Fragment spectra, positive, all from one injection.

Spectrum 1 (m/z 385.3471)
add_peak(213.162, 0.181); add_peak(159.116, 0.453); add_peak(131.086, 0.390) (C10H11+); add_peak(121.101, 0.268) (C9H13+); add_peak(109.102, 0.411) (C8H13+);
add_peak(108.090, 0.209); add_peak(107.076, 0.293); add_peak(106.073, 0.178); add_peak(105.072, 0.338) (C8H9+); add_peak(95.086, 0.237) (C7H11+);
add_peak(93.069, 0.317) (C7H9+); add_peak(91.058, 0.202); add_peak(81.071, 1.000) (C6H9+); add_peak(79.055, 0.192) (C6H7+)
Assignment: Ion formula C27H45O+; adduct and structure open. Likely class: Steroids and steroid derivatives. Elutes at 280 s.

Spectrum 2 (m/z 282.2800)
add_peak(240.266, 0.177); add_peak(233.897, 0.159); add_peak(148.963, 0.140); add_peak(121.102, 0.207) (C9H13+ loss of C9H23NO); add_peak(109.101, 0.146) (C8H13+ loss of C10H23NO);
add_peak(96.088, 0.213); add_peak(95.088, 0.290); add_peak(95.054, 0.183); add_peak(93.071, 0.271) (C7H9+ loss of C11H27NO); add_peak(91.057, 0.384) (C7H7+ loss of C11H29NO);
add_peak(83.086, 0.338) (C6H11+ loss of C12H25NO); add_peak(82.072, 0.149); add_peak(81.070, 1.000) (C6H9+); add_peak(79.056, 0.183) (C6H7+)
Assignment: Ion formula C18H36NO+; adduct and structure open. Elutes at 250 s.

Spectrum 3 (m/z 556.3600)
add_peak(556.364, 0.109) (precursor); add_peak(554.349, 0.067); add_peak(553.330, 0.031); add_peak(185.080, 0.123); add_peak(184.074, 1.000) (C5H15NO4P+);
add_peak(126.005, 0.031); add_peak(125.001, 0.450) (C2H6O4P+); add_peak(119.086, 0.031); add_peak(105.110, 0.066); add_peak(104.108, 0.354) (C5H14NO+);
add_peak(98.986, 0.084) (H4O4P+); add_peak(86.098, 0.578) (C5H12N+); add_peak(81.073, 0.045); add_peak(79.054, 0.036)
Assignment: Ion formula C26H55NO9P+; adduct and structure open. This ion alone may not settle the call. Elutes at 179 s.

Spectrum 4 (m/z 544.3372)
add_peak(544.339, 0.325) (precursor); add_peak(504.344, 0.060); add_peak(486.269, 0.151); add_peak(485.265, 0.785); add_peak(339.292, 0.089);
add_peak(184.075, 0.379); add_peak(146.983, 0.117) (C2H5NaO4P+); add_peak(125.000, 0.258); add_peak(121.103, 0.050); add_peak(105.109, 0.071);
add_peak(104.108, 1.000) (C5H14NO+); add_peak(98.984, 0.071); add_peak(86.097, 0.687) (C5H12N+); add_peak(83.088, 0.049) (C6H11+)
Assignment: [M+Na]+ of C26H52NO7P. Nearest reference: LPC 18:1; the fit is partial. Compound class: lysophosphatidylcholine. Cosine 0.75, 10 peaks. Elutes at 216 s.

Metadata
Source: Mus musculus
Mass spectrometer: maXis
Preparation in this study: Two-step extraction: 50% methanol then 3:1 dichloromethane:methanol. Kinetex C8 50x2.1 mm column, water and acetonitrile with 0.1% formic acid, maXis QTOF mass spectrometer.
This injection: health: uninfected control; material: heart tissue
Data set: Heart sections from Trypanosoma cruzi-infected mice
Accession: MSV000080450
